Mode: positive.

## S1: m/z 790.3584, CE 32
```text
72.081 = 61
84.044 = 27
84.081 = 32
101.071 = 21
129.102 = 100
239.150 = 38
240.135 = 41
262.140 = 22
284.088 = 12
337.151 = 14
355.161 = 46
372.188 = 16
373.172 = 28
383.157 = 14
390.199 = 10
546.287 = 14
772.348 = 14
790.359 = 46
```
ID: C31H52N9O15+; most likely C31H51N9O15 as [M+H]+. No structure assigned. RT = 145 s.
Assigned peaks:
72.081: C4H10N+
84.044: C4H6NO+
84.081: C5H10N+
101.071: C4H9N2O+
129.102: C6H13N2O+
239.150: C11H19N4O2+
240.135: C11H18N3O3+
262.140: C10H20N3O5+
284.088: C11H14N3O6+
772.348: C31H50N9O14+ (H2O lost)
790.359: C31H52N9O15+ precursor

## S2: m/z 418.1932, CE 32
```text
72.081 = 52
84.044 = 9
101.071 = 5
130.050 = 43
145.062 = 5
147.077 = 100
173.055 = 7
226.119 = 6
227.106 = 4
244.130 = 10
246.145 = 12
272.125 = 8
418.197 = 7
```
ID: C16H28N5O8+; most likely C16H27N5O8 as [M+H]+. No structure assigned. RT = 147 s.
Assigned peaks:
72.081: C4H10N+
84.044: C4H6NO+
101.071: C4H9N2O+
130.050: C5H8NO3+
145.062: C5H9N2O3+
147.077: C5H11N2O3+
173.055: C6H9N2O4+
226.119: C10H16N3O3+ (C6H12N2O5 lost)
246.145: C10H20N3O4+ (C6H8N2O4 lost)
272.125: C11H18N3O5+ (C5H10N2O3 lost)
418.197: C16H28N5O8+ precursor
Possible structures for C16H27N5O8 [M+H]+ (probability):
7% CC(C)C(NC(=O)CNC(=O)C(N)CC(=O)O)C(=O)NC(CCC(N)=O)C(=O)O (in silico)
6% CC(C)C(NC(=O)C(CC(=O)O)NC(=O)CN)C(=O)NC(CCC(N)=O)C(=O)O (in silico)
87% something else

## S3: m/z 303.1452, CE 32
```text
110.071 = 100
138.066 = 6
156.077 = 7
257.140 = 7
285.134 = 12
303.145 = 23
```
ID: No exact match. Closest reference: a known compound, O=C(Cc1ccccc1)NC(Cc1cnc[nH]1)C(=O)O ([M+H]+ 274.1186), shifted by +29.0265 (+CH3N). Likely C15H18N4O3, observed as [M+H]+. The link is tentative. RT = 150 s.
Assigned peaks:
110.071: C5H8N3+ (C10H11NO3 lost)
156.077: C6H10N3O2+ (C9H9NO lost)
257.140: C14H17N4O+ (CH2O2 lost)
285.134: C15H17N4O2+ (H2O lost)
303.145: C15H19N4O3+ precursor

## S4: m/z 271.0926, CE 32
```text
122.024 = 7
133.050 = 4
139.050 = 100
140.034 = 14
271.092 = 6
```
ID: C11H15N2O6+; most likely C11H14N2O6 as [M+H]+. No structure assigned. RT = 152 s.
Assigned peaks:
122.024: C6H4NO2+ (C5H11NO4 lost)
139.050: C6H7N2O2+ (C5H8O4 lost)
140.034: C6H6NO3+ (C5H9NO3 lost)
271.092: C11H15N2O6+ precursor
Possible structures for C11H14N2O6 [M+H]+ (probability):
7% 1 Beta-ribofuranosylpyridin-4-one 3-carboxamide, NC(=O)c1cn(C2OC(CO)C(O)C2O)ccc1=O
6% NC(=O)c1cccn(C2OC(CO)C(O)C2O)c1=O
87% something else

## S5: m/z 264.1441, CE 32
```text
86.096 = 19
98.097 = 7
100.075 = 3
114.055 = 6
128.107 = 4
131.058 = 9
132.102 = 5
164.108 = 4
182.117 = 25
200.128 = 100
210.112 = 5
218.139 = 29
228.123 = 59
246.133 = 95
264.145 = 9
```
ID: Level 3: related to the [M+H]+ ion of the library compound, CC(C)CC(NC(C=O)C(O)C(O)C(O)CO)C(=O)O, with -CH2O (-30.0106 Da). So [M+H]+ of C11H21NO6. Treat the relationship as a lead only. RT = 155 s.
Assigned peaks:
86.096: C5H12N+ (C6H10O6 lost)
98.097: C6H12N+ (C5H10O6 lost)
114.055: C5H8NO2+ (C6H14O4 lost)
128.107: C7H14NO+ (C4H8O5 lost)
132.102: C6H14NO2+ (C5H8O4 lost)
164.108: C10H14NO+ (CH8O5 lost)
182.117: C10H16NO2+ (CH6O4 lost)
200.128: C10H18NO3+ (CH2O2 + H2O lost)
218.139: C10H20NO4+ (CH2O2 lost)
228.123: C11H18NO4+ (2 H2O lost)
246.133: C11H20NO5+ (H2O lost)
264.145: C11H22NO6+ precursor

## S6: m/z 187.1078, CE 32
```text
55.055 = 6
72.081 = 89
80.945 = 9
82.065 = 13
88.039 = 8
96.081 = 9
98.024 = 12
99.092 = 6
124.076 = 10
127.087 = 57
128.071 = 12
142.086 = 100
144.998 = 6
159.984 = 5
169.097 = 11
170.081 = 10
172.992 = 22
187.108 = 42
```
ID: Ion formula C8H15N2O3+; adduct and structure open. May be an in-source fragment. RT = 156 s.
Assigned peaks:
55.055: C4H7+ (C4H8N2O3 lost)
72.081: C4H10N+ (C4H5NO3 lost)
82.065: C5H8N+ (C3H7NO3 lost)
88.039: C3H6NO2+ (C5H9NO lost)
96.081: C6H10N+ (C2H5NO3 lost)
98.024: C4H4NO2+ (C4H11NO lost)
99.092: C5H11N2+ (C3H4O3 lost)
124.076: C7H10NO+ (CH5NO2 lost)
127.087: C6H11N2O+ (C2H4O2 lost)
128.071: C6H10NO2+ (C2H5NO lost)
142.086: C7H12NO2+ (CH3NO lost)
169.097: C8H13N2O2+ (H2O lost)
170.081: C8H12NO3+ (NH3 lost)
187.108: C8H15N2O3+ precursor

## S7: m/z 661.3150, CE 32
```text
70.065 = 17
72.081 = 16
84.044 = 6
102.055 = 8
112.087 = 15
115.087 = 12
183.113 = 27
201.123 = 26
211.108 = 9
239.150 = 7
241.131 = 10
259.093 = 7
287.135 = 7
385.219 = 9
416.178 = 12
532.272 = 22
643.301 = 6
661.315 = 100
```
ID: C26H45N8O12+; most likely C26H44N8O12 as [M+H]+. No structure assigned. RT = 157 s.
Assigned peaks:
70.065: C4H8N+
72.081: C4H10N+
84.044: C4H6NO+
102.055: C4H8NO2+
112.087: C5H10N3+
115.087: C5H11N2O+
183.113: C9H15N2O2+
201.123: C9H17N2O3+
211.108: C10H15N2O3+
239.150: C11H19N4O2+
241.131: C10H17N4O3+
259.093: C10H15N2O6+
287.135: C11H19N4O5+
416.178: C16H26N5O8+
532.272: C21H38N7O9+ (C5H7NO3 lost)
661.315: C26H45N8O12+ precursor

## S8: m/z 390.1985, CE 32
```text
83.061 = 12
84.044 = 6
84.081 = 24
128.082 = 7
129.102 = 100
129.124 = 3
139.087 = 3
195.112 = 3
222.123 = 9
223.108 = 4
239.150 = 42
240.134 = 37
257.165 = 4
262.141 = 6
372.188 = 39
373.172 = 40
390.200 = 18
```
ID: Ion formula C15H28N5O7+; adduct and structure open. RT = 164 s.
Assigned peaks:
83.061: C4H7N2+
84.044: C4H6NO+
84.081: C5H10N+
128.082: C5H10N3O+
129.102: C6H13N2O+
222.123: C11H16N3O2+ (C4H12N2O5 lost)
239.150: C11H19N4O2+ (C4H9NO5 lost)
240.134: C11H18N3O3+ (C4H10N2O4 lost)
262.141: C10H20N3O5+ (C5H8N2O2 lost)
372.188: C15H26N5O6+ (H2O lost)
373.172: C15H25N4O7+ (NH3 lost)
390.200: C15H28N5O7+ precursor

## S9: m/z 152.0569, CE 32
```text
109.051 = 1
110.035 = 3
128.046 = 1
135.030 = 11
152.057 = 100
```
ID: Ion formula C5H6N5O+; adduct and structure open. RT = 164 s.
Assigned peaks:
109.051: C4H5N4+ (HNCO lost)
110.035: C4H4N3O+ (CH2N2 lost)
135.030: C5H3N4O+ (NH3 lost)
152.057: C5H6N5O+ precursor

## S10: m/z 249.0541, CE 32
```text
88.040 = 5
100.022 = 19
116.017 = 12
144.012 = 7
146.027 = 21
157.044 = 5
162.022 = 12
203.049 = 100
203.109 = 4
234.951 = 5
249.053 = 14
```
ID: C8H13N2O5S+; most likely C8H12N2O5S as [M+H]+. No structure assigned. RT = 165 s.
Assigned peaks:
88.040: C3H6NO2+ (C5H7NO3S lost)
100.022: C4H6NS+ (C4H7NO5 lost)
116.017: C4H6NOS+ (C4H7NO4 lost)
144.012: C5H6NO2S+ (C3H7NO3 lost)
146.027: C5H8NO2S+ (C3H5NO3 lost)
157.044: C6H9N2OS+ (C2H4O4 lost)
162.022: C5H8NO3S+ (C3H5NO2 lost)
203.049: C7H11N2O3S+ (CH2O2 lost)
249.053: C8H13N2O5S+ precursor
Possible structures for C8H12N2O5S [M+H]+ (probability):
17% CC1(C(=O)O)NC(C(=O)NCC(=O)O)CS1 (in silico)
3% O=C(O)CNC(=O)C1CSCC(C(=O)O)N1 (in silico)
80% something else

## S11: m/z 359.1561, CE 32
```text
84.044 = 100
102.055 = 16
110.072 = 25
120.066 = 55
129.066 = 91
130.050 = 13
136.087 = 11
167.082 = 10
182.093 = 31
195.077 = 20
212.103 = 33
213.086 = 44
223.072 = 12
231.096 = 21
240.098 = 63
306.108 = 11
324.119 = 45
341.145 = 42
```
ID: C14H23N4O7+; most likely C14H22N4O7 as [M+H]+. No structure assigned. RT = 166 s.
Assigned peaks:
84.044: C4H6NO+
102.055: C4H8NO2+
110.072: C5H8N3+
120.066: C4H10NO3+
129.066: C5H9N2O2+
130.050: C5H8NO3+
136.087: C7H10N3+
167.082: C8H11N2O2+ (C6H12N2O5 lost)
182.093: C8H12N3O2+ (C6H11NO5 lost)
195.077: C9H11N2O3+ (C5H12N2O4 lost)
212.103: C9H14N3O3+ (C5H9NO4 lost)
213.086: C9H13N2O4+ (C5H10N2O3 lost)
223.072: C10H11N2O4+ (C4H12N2O3 lost)
240.098: C10H14N3O4+ (C4H9NO3 lost)
306.108: C14H16N3O5+ (2 H2O + NH3 lost)
324.119: C14H18N3O6+ (H2O + NH3 lost)

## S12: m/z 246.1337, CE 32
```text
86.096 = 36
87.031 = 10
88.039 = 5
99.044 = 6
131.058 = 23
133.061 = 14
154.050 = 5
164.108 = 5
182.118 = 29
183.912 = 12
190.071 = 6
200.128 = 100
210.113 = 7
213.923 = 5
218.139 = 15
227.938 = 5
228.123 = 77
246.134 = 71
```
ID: Ion formula C11H20NO5+; adduct and structure open. Class: Carboxylic acids and derivatives. RT = 166 s.
Assigned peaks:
86.096: C5H12N+ (C6H8O5 lost)
88.039: C3H6NO2+ (C8H14O3 lost)
99.044: C5H7O2+ (C6H13NO3 lost)
164.108: C10H14NO+ (CH6O4 lost)
182.118: C10H16NO2+ (CH2O2 + H2O lost)
190.071: C7H12NO5+ (C4H8 lost)
200.128: C10H18NO3+ (CH2O2 lost)
210.113: C11H16NO3+ (2 H2O lost)
218.139: C10H20NO4+ (CO lost)
228.123: C11H18NO4+ (H2O lost)
246.134: C11H20NO5+ precursor

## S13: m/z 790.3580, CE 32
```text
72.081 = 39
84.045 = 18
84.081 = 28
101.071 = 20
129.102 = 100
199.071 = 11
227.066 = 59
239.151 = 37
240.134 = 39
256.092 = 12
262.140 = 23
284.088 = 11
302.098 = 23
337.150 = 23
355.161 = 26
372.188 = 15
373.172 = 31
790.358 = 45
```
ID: C31H52N9O15+; most likely C31H51N9O15 as [M+H]+. No structure assigned. RT = 167 s.
Assigned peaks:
72.081: C4H10N+
84.045: C4H6NO+
84.081: C5H10N+
101.071: C4H9N2O+
129.102: C6H13N2O+
199.071: C8H11N2O4+
227.066: C9H11N2O5+
239.151: C11H19N4O2+
240.134: C11H18N3O3+
262.140: C10H20N3O5+
284.088: C11H14N3O6+
302.098: C11H16N3O7+
790.358: C31H52N9O15+ precursor

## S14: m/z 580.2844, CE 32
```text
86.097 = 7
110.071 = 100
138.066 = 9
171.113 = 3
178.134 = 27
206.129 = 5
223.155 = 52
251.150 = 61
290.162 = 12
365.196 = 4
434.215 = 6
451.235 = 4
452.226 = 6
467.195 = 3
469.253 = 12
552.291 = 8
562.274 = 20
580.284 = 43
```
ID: C24H38N9O8+; most likely C24H37N9O8 as [M+H]+. No structure assigned. Class: Carboxylic acids and derivatives. RT = 170 s.
Assigned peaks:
86.097: C5H12N+
110.071: C5H8N3+
138.066: C6H8N3O+
178.134: C10H16N3+
206.129: C11H16N3O+
223.155: C11H19N4O+
251.150: C12H19N4O2+
290.162: C14H20N5O2+
434.215: C19H28N7O5+ (C5H10N2O3 lost)
452.226: C19H30N7O6+ (C5H8N2O2 lost)
469.253: C19H33N8O6+ (C5H5NO2 lost)
562.274: C24H36N9O7+ (H2O lost)
580.284: C24H38N9O8+ precursor

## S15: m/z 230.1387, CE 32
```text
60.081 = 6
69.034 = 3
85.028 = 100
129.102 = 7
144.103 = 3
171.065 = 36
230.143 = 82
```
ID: CAR 4:1, C11H19NO4, [M+H]+; acylcarnitine by its class-specific fragments. RT = 171 s.
Assigned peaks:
60.081: C3H10N+ (C8H10O4 lost)
85.028: C4H5O2+ (C7H15NO2 lost)
171.065: C8H11O4+ (C3H9N lost)

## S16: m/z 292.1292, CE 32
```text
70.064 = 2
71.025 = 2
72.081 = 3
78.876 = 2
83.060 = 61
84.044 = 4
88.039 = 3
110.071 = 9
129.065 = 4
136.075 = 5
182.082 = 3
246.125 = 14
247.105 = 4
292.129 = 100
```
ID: Ion formula C14H18N3O4+; adduct and structure open. RT = 171 s.
Assigned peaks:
72.081: C4H10N+
83.060: C4H7N2+
84.044: C4H6NO+
88.039: C3H6NO2+
110.071: C5H8N3+ (C9H10O4 lost)
129.065: C5H9N2O2+ (C9H9NO2 lost)
182.082: C9H12NO3+ (C5H6N2O lost)
246.125: C13H16N3O2+ (CH2O2 lost)
292.129: C14H18N3O4+ precursor

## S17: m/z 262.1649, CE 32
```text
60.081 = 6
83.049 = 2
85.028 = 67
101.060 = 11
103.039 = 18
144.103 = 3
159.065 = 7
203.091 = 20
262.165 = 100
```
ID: Lipid: CAR 5:0;O (C12H23NO5, [M+H]+). RT = 174 s.
Assigned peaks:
60.081: C3H10N+
85.028: C4H5O2+ (C8H19NO3 lost)
101.060: C5H9O2+ (C7H15NO3 lost)
103.039: C4H7O3+ (C8H17NO2 lost)
144.103: C7H14NO2+ (C5H10O3 lost)
159.065: C7H11O4+ (C5H13NO lost)
203.091: C9H15O5+ (C3H9N lost)
262.165: C12H24NO5+ precursor

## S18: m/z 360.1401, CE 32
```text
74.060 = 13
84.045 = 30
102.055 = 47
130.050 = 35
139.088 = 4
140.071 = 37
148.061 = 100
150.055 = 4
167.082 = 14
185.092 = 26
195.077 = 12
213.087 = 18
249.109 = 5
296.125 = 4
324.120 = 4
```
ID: C14H22N3O8+; most likely C14H21N3O8 as [M+H]+. No structure assigned. RT = 175 s.
Assigned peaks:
74.060: C3H8NO+
84.045: C4H6NO+
102.055: C4H8NO2+
130.050: C5H8NO3+
140.071: C7H10NO2+
148.061: C5H10NO4+
150.055: C8H8NO2+
167.082: C8H11N2O2+ (C6H11NO6 lost)
185.092: C8H13N2O3+ (C6H9NO5 lost)
195.077: C9H11N2O3+ (C5H11NO5 lost)
213.087: C9H13N2O4+ (C5H9NO4 lost)
249.109: C9H17N2O6+ (C5H5NO2 lost)
324.120: C14H18N3O6+ (2 H2O lost)
Possible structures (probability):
16% CC(O)C(NC(=O)C1CCC(=O)N1)C(=O)NC(CCC(=O)O)C(=O)O as [M+H]+ (in silico)
6% Glu-Thr-Glu, CC(O)C(NC(=O)C(N)CCC(=O)O)C(=O)NC(CCC(=O)O)C(=O)O as [M+H-H2O]+
78% something else

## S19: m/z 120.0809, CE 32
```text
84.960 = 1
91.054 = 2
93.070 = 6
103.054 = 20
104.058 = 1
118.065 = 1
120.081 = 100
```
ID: Ion formula C8H10N+; adduct and structure open. May be an in-source fragment. RT = 177 s.
Assigned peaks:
91.054: C7H7+ (CH3N lost)
93.070: C7H9+ (HCN lost)
103.054: C8H7+ (NH3 lost)
120.081: C8H10N+ precursor

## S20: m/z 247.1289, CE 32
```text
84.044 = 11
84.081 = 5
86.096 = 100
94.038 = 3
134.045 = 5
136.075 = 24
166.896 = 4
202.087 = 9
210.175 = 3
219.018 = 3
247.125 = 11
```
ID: Ion formula probably C10H19N2O5+. RT = 179 s.
Assigned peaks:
84.044: C4H6NO+ (C6H13NO4 lost)
84.081: C5H10N+ (C5H9NO5 lost)
86.096: C5H12N+ (C5H7NO5 lost)
134.045: C4H8NO4+ (C6H11NO lost)
136.075: C8H10NO+ (C2H9NO4 lost)
Possible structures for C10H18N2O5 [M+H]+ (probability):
42% Ile-Asp, CCC(C)C(N)C(=O)NC(CC(=O)O)C(=O)O
58% something else

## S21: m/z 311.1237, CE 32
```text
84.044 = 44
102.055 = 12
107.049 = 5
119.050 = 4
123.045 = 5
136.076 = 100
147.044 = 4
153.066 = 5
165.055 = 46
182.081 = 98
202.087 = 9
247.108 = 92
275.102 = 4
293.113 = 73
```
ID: alpha-Glutamyl-Tyrosine, C14H18N2O6, [M+H]+, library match (level 2). SMILES NC(CCC(=O)O)C(O)=NC(Cc1ccc(O)cc1)C(=O)O. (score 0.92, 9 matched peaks). RT = 180 s.
Assigned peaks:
84.044: C4H6NO+
102.055: C4H8NO2+ (*C(N)CCC(=O)O)
136.076: C8H10NO+ tyrosine immonium
153.066: C7H9N2O2+ (C7H10O4 lost)
165.055: C9H9O3+ (*C(Cc1ccc(O)cc1)C(=O)O)
182.081: C9H12NO3+ (C5H7NO3 lost)
202.087: C12H12NO2+ (C2H7NO4 lost)
247.108: C13H15N2O3+ (CH2O2 + H2O lost)
293.113: C14H17N2O5+ (H2O lost)

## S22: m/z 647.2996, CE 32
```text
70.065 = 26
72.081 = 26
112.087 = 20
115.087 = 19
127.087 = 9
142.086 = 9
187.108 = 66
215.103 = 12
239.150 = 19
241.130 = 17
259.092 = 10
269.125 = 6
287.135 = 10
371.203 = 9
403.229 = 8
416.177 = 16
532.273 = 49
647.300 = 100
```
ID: C25H43N8O12+; most likely C25H42N8O12 as [M+H]+. No structure assigned. RT = 183 s.
Assigned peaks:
70.065: C4H8N+
72.081: C4H10N+
112.087: C5H10N3+
115.087: C5H11N2O+
127.087: C6H11N2O+
142.086: C7H12NO2+
187.108: C8H15N2O3+
215.103: C9H15N2O4+
239.150: C11H19N4O2+
241.130: C10H17N4O3+
259.092: C10H15N2O6+
269.125: C11H17N4O4+
287.135: C11H19N4O5+
532.273: C21H38N7O9+ (C4H5NO3 lost)
647.300: C25H43N8O12+ precursor
Possible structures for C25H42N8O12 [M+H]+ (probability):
20% CC(C)C(NC(=O)C(N)CC(=O)O)C(=O)NC(CCCNC(=N)N)C(=O)NC(CCC(=O)O)C(=O)NC(CCC(=O)O)C(=O)O (in silico)
80% something else

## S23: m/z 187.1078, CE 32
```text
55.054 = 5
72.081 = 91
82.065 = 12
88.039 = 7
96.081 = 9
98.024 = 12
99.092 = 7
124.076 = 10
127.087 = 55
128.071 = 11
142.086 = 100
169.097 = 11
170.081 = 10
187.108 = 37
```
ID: Ion formula C8H15N2O3+; adduct and structure open. RT = 184 s.
Assigned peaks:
55.054: C4H7+ (C4H8N2O3 lost)
72.081: C4H10N+ (C4H5NO3 lost)
82.065: C5H8N+ (C3H7NO3 lost)
88.039: C3H6NO2+ (C5H9NO lost)
96.081: C6H10N+ (C2H5NO3 lost)
98.024: C4H4NO2+ (C4H11NO lost)
99.092: C5H11N2+ (C3H4O3 lost)
124.076: C7H10NO+ (CH5NO2 lost)
127.087: C6H11N2O+ (C2H4O2 lost)
128.071: C6H10NO2+ (C2H5NO lost)
142.086: C7H12NO2+ (CH3NO lost)
169.097: C8H13N2O2+ (H2O lost)
170.081: C8H12NO3+ (NH3 lost)
187.108: C8H15N2O3+ precursor

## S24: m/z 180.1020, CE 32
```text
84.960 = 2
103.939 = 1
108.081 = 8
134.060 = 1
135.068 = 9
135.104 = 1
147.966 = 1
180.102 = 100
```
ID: Ion formula C10H14NO2+; adduct and structure open. RT = 185 s.
Assigned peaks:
108.081: C7H10N+ (C3H4O2 lost)
134.060: C8H8NO+ (C2H6O lost)
135.068: C8H9NO+•
180.102: C10H14NO2+ precursor

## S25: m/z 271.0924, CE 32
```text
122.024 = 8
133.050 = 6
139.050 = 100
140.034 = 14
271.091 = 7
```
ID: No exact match. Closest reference: 5-Methyluridine, Cc1cn(C2OC(CO)C(O)C2O)c(=O)[nH]c1=O ([M+H]+ 259.0925), shifted by +12.0000 (+C). Ion C11H15N2O6+, neutral C11H14N2O6. The link is tentative. RT = 186 s.
Assigned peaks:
122.024: C6H4NO2+ (C5H11NO4 lost)
133.050: C5H9O4+ (C6H6N2O2 lost)
139.050: C6H7N2O2+ (C5H8O4 lost)
271.091: C11H15N2O6+ precursor

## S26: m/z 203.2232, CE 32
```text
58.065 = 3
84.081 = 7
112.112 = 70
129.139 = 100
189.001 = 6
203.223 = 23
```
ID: Level 2: Spermine | C10H26N4 | [M+H]+ | NCCCNCCCCNCCCN. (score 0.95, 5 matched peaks). RT = 187 s.
Assigned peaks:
58.065: C3H8N+ (C7H19N3 lost)
84.081: C5H10N+ (C5H17N3 lost)
129.139: C7H17N2+ (*CCCCNCCCN)
203.223: C10H27N4+ precursor

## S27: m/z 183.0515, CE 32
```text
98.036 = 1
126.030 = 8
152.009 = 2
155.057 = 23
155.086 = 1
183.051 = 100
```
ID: C6H7N4O3+; most likely C6H6N4O3 as [M+H]+. No structure assigned. Class: Imidazopyrimidines. RT = 188 s.
Assigned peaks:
98.036: C3H4N3O+ (C3H3NO2 lost)
126.030: C4H4N3O2+ (C2H3NO lost)
155.057: C5H7N4O2+ (CO lost)
183.051: C6H7N4O3+ precursor
Possible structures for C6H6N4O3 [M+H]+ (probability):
37% 1-methyluric acid, Cn1c(=O)[nH]c2[nH]c(=O)[nH]c2c1=O
28% 3-methyl-4,9-dihydropurine-2,6,8-trione, CN1C(=O)NC(=O)C2=NC(=O)NC21
17% CN1C(=O)NC(=N)C(=NC=O)C1=O
8% 2-methoxy-7,9-dihydro-1H-purine-6,8-dione, COc1nc2[nH]c(=O)[nH]c2c(=O)[nH]1
10% something else

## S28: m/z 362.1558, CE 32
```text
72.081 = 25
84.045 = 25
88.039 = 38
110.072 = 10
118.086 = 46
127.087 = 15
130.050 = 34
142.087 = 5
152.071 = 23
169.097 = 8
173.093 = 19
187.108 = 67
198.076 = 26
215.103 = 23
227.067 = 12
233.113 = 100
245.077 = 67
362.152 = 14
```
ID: C14H24N3O8+; most likely C14H23N3O8 as [M+H]+. No structure assigned. RT = 189 s.
Assigned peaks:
72.081: C4H10N+
84.045: C4H6NO+
88.039: C3H6NO2+
110.072: C5H8N3+
118.086: C5H12NO2+
127.087: C6H11N2O+
130.050: C5H8NO3+
142.087: C7H12NO2+
152.071: C8H10NO2+
169.097: C8H13N2O2+ (C6H11NO6 lost)
173.093: C7H13N2O3+ (C7H11NO5 lost)
187.108: C8H15N2O3+ (C6H9NO5 lost)
198.076: C9H12NO4+ (C5H12N2O4 lost)
215.103: C9H15N2O4+ (C5H9NO4 lost)
227.067: C9H11N2O5+ (C5H13NO3 lost)
233.113: C9H17N2O5+ (C5H7NO3 lost)
245.077: C9H13N2O6+ (C5H11NO2 lost)
Possible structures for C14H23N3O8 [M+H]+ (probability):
11% CC(C)C(NC(=O)C(CC(=O)O)NC(=O)CCC(N)C(=O)O)C(=O)O (in silico)
89% something else

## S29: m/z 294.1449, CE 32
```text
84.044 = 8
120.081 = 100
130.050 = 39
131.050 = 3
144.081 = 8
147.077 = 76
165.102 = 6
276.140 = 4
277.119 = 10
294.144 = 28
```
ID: Phe-Gln, C14H19N3O4, [M+H]+, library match (level 2). SMILES NC(=O)CCC(NC(=O)C(N)Cc1ccccc1)C(=O)O. RT = 191 s.
Assigned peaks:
84.044: C4H6NO+
120.081: C8H10N+ phenylalanine immonium
130.050: C5H8NO3+ (*C(CCC(N)=O)C(=O)O)
131.050: C9H7O+ (C5H13N3O3 lost)
147.077: C5H11N2O3+ (*NC(CCC(N)=O)C(=O)O)
165.102: C9H13N2O+ (*NC(=O)C(N)Cc1ccccc1)
277.119: C14H17N2O4+ (NH3 lost)
294.144: C14H20N3O4+ precursor

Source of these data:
Acquired on: Thermo Q Exactive HF-X Orbitrap
Study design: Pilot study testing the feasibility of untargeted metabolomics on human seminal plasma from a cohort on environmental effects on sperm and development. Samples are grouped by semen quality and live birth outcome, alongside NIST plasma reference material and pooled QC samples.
Sample: run type: pooled QC; material: Seminal plasma; chromatography: Reversed phase; Acquity UPLC HSS T3 C18 (100 x 2.1mm, 1.8um)
Data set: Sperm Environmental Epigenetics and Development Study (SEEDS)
